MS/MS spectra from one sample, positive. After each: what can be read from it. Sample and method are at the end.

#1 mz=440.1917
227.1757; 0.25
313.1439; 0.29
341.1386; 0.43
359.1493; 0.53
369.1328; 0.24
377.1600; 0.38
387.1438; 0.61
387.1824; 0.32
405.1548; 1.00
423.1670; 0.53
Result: Likely formula C21H26O9 ([M+NH4]+, ion C21H30NO9+). (p = 0.97). Retention 297 s.
Peak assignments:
  313.1439 C19H21O4+
  341.1386 C20H21O5+ (loss of CH9NO4)
  359.1493 C20H23O6+ (loss of CH7NO3)
  369.1328 C21H21O6+ (loss of H9NO3)
  377.1600 C20H25O7+ (loss of CH5NO2)
  387.1438 C21H23O7+ (loss of 2 H2O + NH3)
  405.1548 C21H25O8+ (loss of H2O + NH3)

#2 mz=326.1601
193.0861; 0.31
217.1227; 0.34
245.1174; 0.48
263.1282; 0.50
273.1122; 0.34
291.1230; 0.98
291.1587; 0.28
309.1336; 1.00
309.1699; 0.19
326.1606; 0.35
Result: The ion is C16H24NO6+. (p = 1.00). Retention 301 s.
Peak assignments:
  193.0861 C11H13O3+
  217.1227 C14H17O2+
  245.1174 C15H17O3+ (loss of CH7NO3)
  263.1282 C15H19O4+ (loss of CH5NO2)
  273.1122 C16H17O4+ (loss of 2 H2O + NH3)
  291.1230 C16H19O5+ (loss of H2O + NH3)
  309.1336 C16H21O6+ (loss of NH3)
  326.1606 C16H24NO6+ (precursor)

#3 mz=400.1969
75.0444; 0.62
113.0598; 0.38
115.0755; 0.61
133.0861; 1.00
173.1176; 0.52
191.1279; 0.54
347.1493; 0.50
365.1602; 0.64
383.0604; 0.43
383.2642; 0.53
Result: Likely formula C19H26O8 ([M+NH4]+, ion C19H30NO8+). (p = 1.00). Retention 302 s.
Peak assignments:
  75.0444 C3H7O2+
  113.0598 C6H9O2+
  115.0755 C6H11O2+
  173.1176 C9H17O3+
  191.1279 C9H19O4+
  347.1493 C19H23O6+ (loss of 2 H2O + NH3)
  365.1602 C19H25O7+ (loss of H2O + NH3)

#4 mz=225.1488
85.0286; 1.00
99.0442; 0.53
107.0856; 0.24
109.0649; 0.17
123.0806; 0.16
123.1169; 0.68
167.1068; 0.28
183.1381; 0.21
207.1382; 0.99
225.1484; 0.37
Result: The ion is C13H21O3+. (p = 1.00). Retention 303 s.
Peak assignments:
  85.0286 C4H5O2+
  99.0442 C5H7O2+
  107.0856 C8H11+
  109.0649 C7H9O+
  123.0806 C8H11O+
  123.1169 C9H15+
  167.1068 C10H15O2+ (loss of C3H6O)
  183.1381 C11H19O2+ (loss of C2H2O)
  207.1382 C13H19O2+ (loss of H2O)
  225.1484 C13H21O3+ (precursor)

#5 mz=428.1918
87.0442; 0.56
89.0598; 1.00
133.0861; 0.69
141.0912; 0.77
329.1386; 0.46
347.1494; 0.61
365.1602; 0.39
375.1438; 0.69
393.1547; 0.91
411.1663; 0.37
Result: Likely formula C20H26O9 ([M+NH4]+, ion C20H30NO9+). (p = 0.96). Retention 305 s.
Peak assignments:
  87.0442 C4H7O2+
  89.0598 C4H9O2+
  141.0912 C8H13O2+
  329.1386 C19H21O5+ (loss of CH9NO4)
  347.1494 C19H23O6+ (loss of CH7NO3)
  365.1602 C19H25O7+ (loss of CH5NO2)
  375.1438 C20H23O7+ (loss of 2 H2O + NH3)
  393.1547 C20H25O8+ (loss of H2O + NH3)
  411.1663 C20H27O9+ (loss of NH3)

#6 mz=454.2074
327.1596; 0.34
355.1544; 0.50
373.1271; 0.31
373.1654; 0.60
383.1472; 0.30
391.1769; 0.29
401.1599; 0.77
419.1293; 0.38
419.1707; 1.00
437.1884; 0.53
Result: Likely formula C22H28O9 ([M+NH4]+, ion C22H32NO9+). (p = 0.97). Retention 306 s.
Peak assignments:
  327.1596 C20H23O4+
  355.1544 C21H23O5+ (loss of CH9NO4)
  373.1654 C21H25O6+ (loss of CH7NO3)
  401.1599 C22H25O7+ (loss of 2 H2O + NH3)
  419.1707 C22H27O8+ (loss of H2O + NH3)

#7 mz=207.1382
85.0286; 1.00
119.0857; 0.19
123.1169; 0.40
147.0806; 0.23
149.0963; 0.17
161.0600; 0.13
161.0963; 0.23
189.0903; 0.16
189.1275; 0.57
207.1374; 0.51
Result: The ion is C13H19O2+. (p = 0.99). Retention 306 s.
Peak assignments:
  85.0286 C4H5O2+
  119.0857 C9H11+ (loss of C4H8O2)
  123.1169 C9H15+ (loss of C4H4O2)
  147.0806 C10H11O+ (loss of C3H8O)
  149.0963 C10H13O+ (loss of C3H6O)
  161.0963 C11H13O+ (loss of C2H6O)
  189.1275 C13H17O+ (loss of H2O)
  207.1374 C13H19O2+ (precursor)

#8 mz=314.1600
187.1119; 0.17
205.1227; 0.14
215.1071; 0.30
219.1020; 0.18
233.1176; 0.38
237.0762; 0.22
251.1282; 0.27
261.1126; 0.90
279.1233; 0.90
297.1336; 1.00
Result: Likely formula C15H20O6 ([M+NH4]+, ion C15H24NO6+). (p = 1.00). Retention 306 s.
Peak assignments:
  187.1119 C13H15O+
  205.1227 C13H17O2+
  215.1071 C14H15O2+ (loss of CH9NO4)
  219.1020 C13H15O3+ (loss of C2H9NO3)
  233.1176 C14H17O3+ (loss of CH7NO3)
  237.0762 C12H13O5+ (loss of C3H11NO)
  251.1282 C14H19O4+ (loss of CH5NO2)
  261.1126 C15H17O4+ (loss of 2 H2O + NH3)
  279.1233 C15H19O5+ (loss of H2O + NH3)
  297.1336 C15H21O6+ (loss of NH3)

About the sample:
Source given for the study: Ocean Environmental Samples
Acquired on: Q Exactive
Run details: method: Q Exactive
Title: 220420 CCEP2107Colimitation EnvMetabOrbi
Keywords: Ocean
